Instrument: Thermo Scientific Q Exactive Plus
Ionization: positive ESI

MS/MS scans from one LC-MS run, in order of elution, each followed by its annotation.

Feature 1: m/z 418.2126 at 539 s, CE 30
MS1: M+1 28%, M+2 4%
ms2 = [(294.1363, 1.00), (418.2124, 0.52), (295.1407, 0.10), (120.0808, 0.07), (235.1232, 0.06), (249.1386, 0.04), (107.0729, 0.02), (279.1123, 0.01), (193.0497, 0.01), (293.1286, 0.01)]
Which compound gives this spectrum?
No confident match or formula.

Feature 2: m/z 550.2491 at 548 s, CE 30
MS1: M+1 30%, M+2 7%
ms2 = [(237.0759, 1.00, "C12H13O5+"), (193.0497, 0.37, "C10H9O4+"), (515.2129, 0.17, "C24H35O12+ (H2O + NH3 lost)"), (550.2484, 0.12, "precursor"), (103.0389, 0.11, "C4H7O3+"), (149.0235, 0.09, "C8H5O3+"), (238.0792, 0.06), (281.1013, 0.05, "C14H17O6+"), (89.0599, 0.02), (325.1272, 0.02), (194.0525, 0.02), (87.0443, 0.02), (533.2231, 0.02), (516.2185, 0.02), (147.0650, 0.02), (133.0860, 0.01), (471.1891, 0.01), (369.1558, 0.01), (383.1344, 0.01), (295.0829, 0.01)]
Best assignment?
C24H40NO13+; most likely C24H36O13 as [M+NH4]+. No structure assigned. Class: Benzene and substituted derivatives.

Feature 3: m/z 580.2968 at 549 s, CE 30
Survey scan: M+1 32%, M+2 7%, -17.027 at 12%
ms2 = [(237.0758, 1.00, "C12H13O5+"), (193.0496, 0.78, "C10H9O4+"), (89.0598, 0.28, "C4H9O2+"), (563.2698, 0.21, "C26H43O13+ (NH3 lost)"), (133.0859, 0.17, "C6H13O3+"), (149.0234, 0.16, "C8H5O3+"), (580.2980, 0.09, "precursor"), (87.0441, 0.07, "C4H7O2+"), (177.1123, 0.07, "C8H17O4+"), (238.0792, 0.06), (369.1530, 0.05), (281.1020, 0.05, "C14H17O6+"), (545.2598, 0.04, "C26H41O12+ (H2O + NH3 lost)"), (325.1280, 0.04), (194.0534, 0.04), (564.2742, 0.03), (562.3520, 0.02), (73.0289, 0.02), (153.0830, 0.02), (413.1805, 0.02), (103.0390, 0.02), (131.0702, 0.02)]
Annotation?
C26H46NO13+; most likely C26H42O13 as [M+NH4]+. No structure assigned. Class: Benzene and substituted derivatives.

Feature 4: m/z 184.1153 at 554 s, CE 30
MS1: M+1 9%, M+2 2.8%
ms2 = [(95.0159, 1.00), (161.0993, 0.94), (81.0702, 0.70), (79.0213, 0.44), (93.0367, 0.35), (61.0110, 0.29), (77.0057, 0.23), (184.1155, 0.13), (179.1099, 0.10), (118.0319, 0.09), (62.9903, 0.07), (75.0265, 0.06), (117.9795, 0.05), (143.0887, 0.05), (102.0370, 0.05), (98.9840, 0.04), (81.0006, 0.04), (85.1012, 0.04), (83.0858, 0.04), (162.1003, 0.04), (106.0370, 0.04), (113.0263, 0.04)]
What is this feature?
No annotation.

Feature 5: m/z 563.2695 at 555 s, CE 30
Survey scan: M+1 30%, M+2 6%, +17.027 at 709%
ms2 = [(237.0758, 1.00, "C12H13O5+"), (193.0495, 0.30, "C10H9O4+"), (89.0598, 0.18, "C4H9O2+"), (149.0234, 0.12, "C8H5O3+"), (133.0859, 0.10, "C6H13O3+"), (238.0792, 0.07), (281.1021, 0.06, "C14H17O6+"), (177.1122, 0.03), (369.1552, 0.03), (325.1289, 0.03), (563.2719, 0.02, "precursor"), (194.0532, 0.01), (545.2597, 0.01), (87.0443, 0.01)]
Best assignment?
C26H43O13+; most likely C26H42O13 as [M+H]+. No structure assigned. Class: Benzene and substituted derivatives.
Structure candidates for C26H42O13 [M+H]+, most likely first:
0.09 O=C(OCCOCCOCCOCCO)c1ccc(C(=O)OCCOCCOCCOCCOCCO)cc1 (in silico)
0.05 O=C(OCCOCCOCCOCCO)c1ccccc1C(=O)OCCOCCOCCOCCOCCO (in silico)
0.86 something else

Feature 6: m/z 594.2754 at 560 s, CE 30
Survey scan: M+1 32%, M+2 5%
ms2 = [(237.0759, 1.00, "C12H13O5+"), (193.0495, 0.50, "C10H9O4+"), (103.0390, 0.19, "C4H7O3+"), (594.2717, 0.12, "precursor"), (149.0234, 0.12, "C8H5O3+"), (559.2369, 0.07, "C26H39O13+ (H2O + NH3 lost)"), (89.0598, 0.07, "C4H9O2+"), (281.1013, 0.07, "C14H17O6+"), (238.0790, 0.07), (577.2494, 0.06, "C26H41O14+ (NH3 lost)"), (87.0441, 0.05, "C4H7O2+"), (133.0861, 0.05, "C6H13O3+"), (566.3568, 0.04), (86.0604, 0.04), (565.8556, 0.03), (325.1300, 0.03), (194.0529, 0.03), (339.1074, 0.02), (98.0601, 0.02), (147.0657, 0.02), (59.0498, 0.02), (177.1120, 0.02)]
What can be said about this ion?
C26H44NO14+; most likely C26H40O14 as [M+NH4]+. No structure assigned. Class: Benzene and substituted derivatives.

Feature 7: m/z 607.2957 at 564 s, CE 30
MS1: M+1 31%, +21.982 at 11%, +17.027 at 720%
ms2 = [(237.0758, 1.00, "C12H13O5+"), (193.0495, 0.30, "C10H9O4+"), (89.0598, 0.23, "C4H9O2+"), (133.0858, 0.13, "C6H13O3+"), (149.0234, 0.11, "C8H5O3+"), (180.1017, 0.07), (281.1021, 0.07, "C14H17O6+"), (238.0792, 0.05), (177.1121, 0.05, "C8H17O4+"), (369.1542, 0.03), (325.1284, 0.03), (303.1707, 0.03), (181.0971, 0.02), (306.1807, 0.02), (589.2881, 0.02), (87.0442, 0.02), (607.2991, 0.02, "precursor"), (194.0530, 0.01), (221.1392, 0.01), (413.1790, 0.01)]
Annotation?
C28H47O14+; most likely C28H46O14 as [M+H]+. No structure assigned. Class: Benzene and substituted derivatives.
Structure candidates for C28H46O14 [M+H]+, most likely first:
0.30 O=C(OCCOCCOCCOCCOCCO)c1ccc(C(=O)OCCOCCOCCOCCOCCO)cc1
0.03 O=C(OCCOCCOCCOCCOCCO)c1ccccc1C(=O)OCCOCCOCCOCCOCCO (in silico)
0.67 something else

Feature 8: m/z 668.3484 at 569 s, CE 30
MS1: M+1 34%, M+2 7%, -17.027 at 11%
ms2 = [(237.0758, 1.00, "C12H13O5+"), (193.0496, 0.78, "C10H9O4+"), (89.0598, 0.43, "C4H9O2+"), (133.0859, 0.23, "C6H13O3+"), (149.0234, 0.20, "C8H5O3+"), (668.3487, 0.16, "precursor"), (651.3226, 0.14, "C30H51O15+ (NH3 lost)"), (87.0442, 0.12, "C4H7O2+"), (177.1122, 0.08, "C8H17O4+"), (238.0792, 0.06), (281.1024, 0.06, "C14H17O6+"), (325.1282, 0.05, "C16H21O7+"), (369.1550, 0.04), (194.0531, 0.04), (652.3258, 0.04), (633.3140, 0.04), (73.0289, 0.03), (67.8861, 0.03), (221.1385, 0.03), (129.0546, 0.02), (73.0654, 0.02), (131.0699, 0.02)]
Which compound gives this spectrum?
C30H54NO15+; most likely C30H50O15 as [M+NH4]+. No structure assigned. Class: Benzene and substituted derivatives.

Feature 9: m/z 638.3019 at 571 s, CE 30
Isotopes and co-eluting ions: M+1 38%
ms2 = [(237.0758, 1.00, "C12H13O5+"), (193.0494, 0.50, "C10H9O4+"), (103.0389, 0.31, "C4H7O3+"), (638.3018, 0.19, "precursor"), (281.1016, 0.17, "C14H17O6+"), (149.0233, 0.13, "C8H5O3+"), (89.0597, 0.11, "C4H9O2+"), (238.0793, 0.08), (621.2778, 0.08, "C28H45O15+ (NH3 lost)"), (133.0858, 0.07, "C6H13O3+"), (87.0441, 0.07, "C4H7O2+"), (603.2650, 0.07, "C28H43O14+ (H2O + NH3 lost)"), (325.1276, 0.04), (369.1538, 0.03), (194.0526, 0.03), (295.0808, 0.02), (383.1339, 0.02), (563.2670, 0.02), (622.2753, 0.02), (147.0654, 0.02), (59.0498, 0.02), (103.0753, 0.02)]
Best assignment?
C28H48NO15+; most likely C28H44O15 as [M+NH4]+. No structure assigned. Class: Benzene and substituted derivatives.

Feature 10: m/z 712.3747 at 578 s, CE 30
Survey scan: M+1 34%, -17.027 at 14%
ms2 = [(237.0757, 1.00, "C12H13O5+"), (193.0494, 0.97, "C10H9O4+"), (89.0597, 0.48, "C4H9O2+"), (133.0858, 0.26, "C6H13O3+"), (149.0233, 0.25, "C8H5O3+"), (712.3744, 0.21, "precursor"), (695.3483, 0.16, "C32H55O16+ (NH3 lost)"), (177.1120, 0.09, "C8H17O4+"), (87.0441, 0.07, "C4H7O2+"), (281.1023, 0.06, "C14H17O6+"), (325.1280, 0.06, "C16H21O7+"), (369.1541, 0.05, "C18H25O8+"), (238.0792, 0.04), (677.3375, 0.04, "C32H53O15+ (H2O + NH3 lost)"), (194.0528, 0.04), (696.3495, 0.03), (221.1387, 0.02), (67.9167, 0.02), (413.1796, 0.02), (73.0651, 0.02), (131.0700, 0.02), (117.0911, 0.02)]
Which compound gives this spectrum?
C32H58NO16+; most likely C32H54O16 as [M+NH4]+. No structure assigned. Class: Benzene and substituted derivatives.
Structure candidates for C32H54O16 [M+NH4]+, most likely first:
0.09 O=C(OCCOCCOCCOCCOCCOCCO)c1ccccc1C(=O)OCCOCCOCCOCCOCCOCCO (in silico)
0.03 O=C(OCCOCCOCCOCCOCCOCCO)c1ccc(C(=O)OCCOCCOCCOCCOCCOCCO)cc1 (in silico)
0.88 something else

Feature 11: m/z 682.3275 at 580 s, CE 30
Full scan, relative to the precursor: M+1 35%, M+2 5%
ms2 = [(237.0757, 1.00, "C12H13O5+"), (193.0494, 0.45, "C10H9O4+"), (103.0389, 0.32, "C4H7O3+"), (682.3264, 0.19, "precursor"), (149.0233, 0.16, "C8H5O3+"), (89.0598, 0.15, "C4H9O2+"), (281.1018, 0.14, "C14H17O6+"), (87.0443, 0.07, "C4H7O2+"), (665.3015, 0.06, "C30H49O16+ (NH3 lost)"), (133.0858, 0.06, "C6H13O3+"), (647.2905, 0.06, "C30H47O15+ (H2O + NH3 lost)"), (238.0788, 0.05), (325.1266, 0.05, "C16H21O7+"), (369.1539, 0.04), (194.0533, 0.03), (59.0497, 0.02), (235.1189, 0.02), (295.0818, 0.02), (191.0918, 0.02), (177.1129, 0.02), (339.1069, 0.02), (383.1346, 0.02)]
Which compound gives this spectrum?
C30H52NO16+; most likely C30H48O16 as [M+NH4]+. No structure assigned. Class: Benzene and substituted derivatives.

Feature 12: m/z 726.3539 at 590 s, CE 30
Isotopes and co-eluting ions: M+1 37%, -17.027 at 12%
ms2 = [(237.0758, 1.00, "C12H13O5+"), (193.0495, 0.38, "C10H9O4+"), (103.0389, 0.33, "C4H7O3+"), (726.3539, 0.18, "precursor"), (89.0597, 0.13, "C4H9O2+"), (149.0233, 0.13, "C8H5O3+"), (281.1022, 0.12, "C14H17O6+"), (87.0442, 0.07, "C4H7O2+"), (133.0859, 0.06, "C6H13O3+"), (238.0796, 0.06), (369.1544, 0.05, "C18H25O8+"), (325.1303, 0.05), (709.3282, 0.04, "C32H53O17+ (NH3 lost)"), (691.3164, 0.04, "C32H51O16+ (H2O + NH3 lost)"), (103.0753, 0.03), (339.1066, 0.03), (413.1821, 0.03), (147.0653, 0.02), (235.1178, 0.02), (191.0914, 0.02), (177.1120, 0.02), (59.0497, 0.02)]
Identity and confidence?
C32H56NO17+; most likely C32H52O17 as [M+NH4]+. No structure assigned. Class: Benzene and substituted derivatives.

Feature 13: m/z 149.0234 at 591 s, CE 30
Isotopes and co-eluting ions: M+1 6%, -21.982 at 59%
ms2 = [(149.0234, 1.00, "precursor"), (121.0286, 0.27, "C7H5O2+ (CO lost)"), (93.0330, 0.08, "C6H5O+ (C2O2 lost)"), (85.0513, 0.06)]
Best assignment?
Composition C8H5O3+; not identified further. Possibly formed in the source.

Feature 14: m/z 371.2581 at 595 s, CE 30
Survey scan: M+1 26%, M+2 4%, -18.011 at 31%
ms2 = [(371.2584, 1.00, "precursor"), (353.2475, 0.96, "C24H33O2+ (H2O lost)"), (335.2367, 0.18, "C24H31O+ (2 H2O lost)"), (145.1013, 0.16, "C11H13+"), (157.1011, 0.14, "C12H13+"), (159.1170, 0.14, "C12H15+"), (197.1329, 0.13, "C15H17+"), (147.0650, 0.13), (211.1480, 0.13, "C16H19+"), (101.0597, 0.11, "C5H9O2+"), (354.2503, 0.11), (185.1328, 0.11, "C14H17+"), (95.0856, 0.09, "C7H11+"), (171.1172, 0.09, "C13H15+"), (129.0546, 0.09, "C6H9O3+"), (121.1012, 0.09, "C9H13+"), (225.1634, 0.09, "C17H21+"), (119.0858, 0.08, "C9H11+"), (107.0853, 0.08, "C8H11+"), (105.0699, 0.07, "C8H9+"), (131.0857, 0.07, "C10H11+"), (199.1483, 0.07, "C15H19+")]
What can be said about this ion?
Composition C24H35O3+; not identified further. Class: Steroids and steroid derivatives.

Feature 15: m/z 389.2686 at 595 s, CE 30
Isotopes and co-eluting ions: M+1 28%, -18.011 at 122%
ms2 = [(353.2478, 1.00, "C24H33O2+ (2 H2O lost)"), (371.2585, 0.84, "C24H35O3+ (H2O lost)"), (389.2691, 0.34, "precursor"), (335.2376, 0.20, "C24H31O+ (3 H2O lost)"), (197.1327, 0.16, "C15H17+"), (211.1485, 0.14, "C16H19+"), (157.1014, 0.13, "C12H13+"), (354.2521, 0.12), (145.1013, 0.11, "C11H13+"), (159.1171, 0.11, "C12H15+"), (95.0856, 0.10, "C7H11+"), (317.2261, 0.10, "C24H29+ (H8O4 lost)"), (225.1649, 0.09), (121.1011, 0.09, "C9H13+"), (271.1703, 0.08, "C18H23O2+"), (133.1011, 0.07, "C10H13+"), (169.1012, 0.07, "C13H13+"), (235.1480, 0.07), (143.0857, 0.07, "C11H11+"), (199.1486, 0.07, "C15H19+"), (173.1330, 0.06, "C13H17+"), (109.1014, 0.06, "C8H13+")]
Identity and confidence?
Composition C24H37O4+; not identified further. Class: Steroids and steroid derivatives.

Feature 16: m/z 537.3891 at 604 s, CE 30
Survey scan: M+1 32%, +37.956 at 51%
ms2 = [(537.3895, 1.00, "precursor"), (84.0809, 0.27, "C5H10N+"), (483.3584, 0.17, "C30H47N2O3+ (3 H2O lost)"), (129.1021, 0.17, "C6H13N2O+"), (130.0862, 0.14, "C6H12NO2+"), (147.1127, 0.13, "C6H15N2O2+"), (89.0597, 0.11), (337.2525, 0.11), (501.3683, 0.11, "C30H49N2O4+ (2 H2O lost)"), (519.3783, 0.07, "C30H51N2O5+ (H2O lost)"), (133.0858, 0.07), (319.2424, 0.05), (87.0441, 0.05), (209.1327, 0.03, "C16H17+"), (73.0288, 0.03), (227.1436, 0.03, "C16H19O+"), (484.3609, 0.03), (128.0704, 0.02, "C6H10NO2+"), (213.1638, 0.02, "C16H21+"), (177.1118, 0.02), (107.0856, 0.02, "C8H11+"), (211.1473, 0.02, "C16H19+")]
What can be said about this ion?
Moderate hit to Lys-CA, CC(CCC(=O)NC(CCCCN)C(=O)O)C1CCC2C3C(O)CC4CC(O)CCC4(C)C3CC(O)C12C; C30H52N2O6 as [M+H]+. The formula is firmer than the structure. Could also be Lys-bMCA (CC(CCC(=O)NC(CCCCN)C(=O)O)C1CCC2C3C(O)C(O)C4CC(O)CCC4(C)C3CCC12C).

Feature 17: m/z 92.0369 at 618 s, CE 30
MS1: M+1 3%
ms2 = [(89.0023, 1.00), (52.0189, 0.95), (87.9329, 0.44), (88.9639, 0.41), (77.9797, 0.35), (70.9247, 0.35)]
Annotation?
Unknown.

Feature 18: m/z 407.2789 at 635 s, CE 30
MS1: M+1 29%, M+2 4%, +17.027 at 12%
ms2 = [(353.2474, 1.00, "C24H33O2+ (3 H2O lost)"), (389.2684, 0.63, "C24H37O4+ (H2O lost)"), (371.2580, 0.47, "C24H35O3+ (2 H2O lost)"), (307.2422, 0.43, "C23H31+"), (213.1637, 0.28, "C16H21+"), (325.2525, 0.28, "C23H33O+ (CH6O4 lost)"), (335.2368, 0.23, "C24H31O+ (H8O4 lost)"), (197.1325, 0.20, "C15H17+"), (243.1380, 0.18), (407.2789, 0.14, "precursor"), (145.1010, 0.13, "C11H13+"), (147.1167, 0.11, "C11H15+"), (159.1168, 0.11, "C12H15+"), (354.2509, 0.11), (107.0854, 0.10, "C8H11+"), (95.0855, 0.10, "C7H11+"), (199.1479, 0.09, "C15H19+"), (109.1011, 0.09, "C8H13+"), (81.0701, 0.09, "C6H9+"), (157.1012, 0.09, "C12H13+"), (161.1325, 0.08, "C12H17+"), (105.0699, 0.08, "C8H9+")]
Best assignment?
[M+H]+ of 3-alpha-7-beta-12-keto (C24H38O5); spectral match. CC(CCC(=O)O)C1CCC2C3C(O)CC4CC(O)CCC4(C)C3CC(=O)C12C. (Steroids and steroid derivatives)

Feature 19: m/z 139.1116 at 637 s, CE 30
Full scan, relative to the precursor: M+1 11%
ms2 = [(139.1118, 1.00, "precursor"), (69.0340, 0.92, "C4H5O+ (C5H10 lost)"), (121.1013, 0.09, "C9H13+ (H2O lost)"), (97.0649, 0.07, "C6H9O+ (C3H6 lost)"), (83.0494, 0.06, "C5H7O+ (C4H8 lost)"), (95.0856, 0.05, "C7H11+ (C2H4O lost)"), (93.0697, 0.05, "C7H9+ (C2H6O lost)"), (116.9729, 0.03), (79.0550, 0.03, "C6H7+ (C3H8O lost)"), (59.0495, 0.02), (69.0706, 0.02)]
What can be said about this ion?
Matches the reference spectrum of Isophorone. Formula C9H14O, ion [M+H]+, structure CC1=CC(=O)CC(C)(C)C1. Compound class: Organooxygen compounds.

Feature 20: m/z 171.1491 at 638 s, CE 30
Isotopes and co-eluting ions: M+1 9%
ms2 = [(171.1491, 1.00, "precursor"), (89.0710, 0.94, "C3H9N2O+ (C6H10 lost)"), (72.0448, 0.69, "C3H6NO+ (C6H13N lost)"), (83.0857, 0.22, "C6H11+ (C3H8N2O lost)"), (148.9768, 0.16), (69.0704, 0.14, "C5H9+"), (55.0549, 0.05, "C4H7+"), (130.9662, 0.04), (125.1325, 0.04), (166.9879, 0.03), (57.0706, 0.03), (107.9504, 0.02), (125.9606, 0.02), (93.0697, 0.02), (89.9399, 0.02), (59.0497, 0.02), (90.0739, 0.01), (61.0425, 0.01), (135.0101, 0.01)]
What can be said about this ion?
C9H19N2O+; most likely C9H18N2O as [M+H]+. No structure assigned.
Structure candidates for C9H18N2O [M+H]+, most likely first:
0.27 3-Cyclohexyl-1,1-dimethylurea, CN(C)C(=O)NC1CCCCC1
0.73 something else

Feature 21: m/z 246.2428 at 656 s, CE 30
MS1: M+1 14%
ms2 = [(246.2428, 1.00, "precursor"), (88.0758, 0.09), (106.0863, 0.06), (228.2323, 0.05, "C14H30NO+ (H2O lost)"), (70.0657, 0.04), (102.0913, 0.03), (57.0705, 0.02, "C4H9+"), (71.0860, 0.01, "C5H11+"), (85.1015, 0.01, "C6H13+"), (202.2167, 0.01, "C12H28NO+ (C2H4O lost)")]
Best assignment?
Composition C14H32NO2+; not identified further.

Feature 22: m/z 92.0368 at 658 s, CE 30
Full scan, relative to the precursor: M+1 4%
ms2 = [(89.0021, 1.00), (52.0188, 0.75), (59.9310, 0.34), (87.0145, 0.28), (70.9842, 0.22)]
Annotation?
Unassigned.

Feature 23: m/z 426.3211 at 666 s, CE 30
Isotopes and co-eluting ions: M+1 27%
ms2 = [(355.2631, 1.00, "C24H35O2+ (H9NO3 lost)"), (373.2737, 0.34, "C24H37O3+ (2 H2O + NH3 lost)"), (356.2665, 0.11), (337.2527, 0.09, "C24H33O+ (H11NO4 lost)"), (213.1638, 0.08, "C16H21+"), (391.2842, 0.06), (145.1012, 0.05, "C11H13+"), (159.1168, 0.05, "C12H15+"), (107.0855, 0.05, "C8H11+"), (147.1168, 0.05, "C11H15+"), (374.2772, 0.05), (319.2425, 0.05), (241.1949, 0.04), (105.0698, 0.04, "C8H9+"), (95.0854, 0.04, "C7H11+"), (81.0701, 0.04, "C6H9+"), (133.1011, 0.04, "C10H13+"), (119.0855, 0.04, "C9H11+"), (173.1325, 0.03, "C13H17+"), (93.0699, 0.03, "C7H9+"), (199.1481, 0.03, "C15H19+"), (161.1325, 0.03, "C12H17+")]
Which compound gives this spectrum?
[M+NH4]+, C24H40O5, C1(O)CC2C(C(O)CC3CC(O)CCC32C)C2CCC(C(C)CCC(=O)O)C12C, cholic acid [level 2]. Compound class: Lipids and lipid-like molecules > Steroids and steroid derivatives.

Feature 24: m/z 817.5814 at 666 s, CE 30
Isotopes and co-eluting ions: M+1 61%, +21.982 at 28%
ms2 = [(355.2628, 1.00, "C24H35O2+"), (373.2733, 0.54, "C24H37O3+"), (356.2662, 0.15), (391.2838, 0.11, "C24H39O4+"), (374.2767, 0.10), (213.1636, 0.09, "C16H21+"), (337.2522, 0.08, "C24H33O+"), (159.1167, 0.06, "C12H15+"), (145.1011, 0.05, "C11H13+"), (107.0854, 0.05, "C8H11+"), (147.1167, 0.05, "C11H15+"), (241.1949, 0.05, "C18H25+"), (319.2419, 0.05, "C24H31+"), (95.0854, 0.04, "C7H11+"), (105.0698, 0.04, "C8H9+"), (81.0701, 0.04, "C6H9+"), (133.1010, 0.04, "C10H13+"), (199.1479, 0.04), (119.0854, 0.04), (227.1791, 0.04), (161.1324, 0.03), (93.0698, 0.03)]
What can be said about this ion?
Composition C48H81O10+; not identified further. Class: Steroids and steroid derivatives.
Structure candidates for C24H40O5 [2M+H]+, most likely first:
0.30 Muricholic acid, CC(CCC(=O)O)C1CCC2C3C(O)C(O)C4CC(O)CCC4(C)C3CCC12C
0.70 something else

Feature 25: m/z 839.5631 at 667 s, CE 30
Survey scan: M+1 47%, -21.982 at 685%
ms2 = [(431.2764, 1.00, "C24H40NaO5+"), (432.2799, 0.18), (449.2870, 0.08, "C24H42NaO6+"), (472.3026, 0.05), (839.5656, 0.02, "precursor"), (450.2905, 0.01), (473.3062, 0.01)]
Best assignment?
Composition C48H80NaO10+; not identified further. Class: Steroids and steroid derivatives.
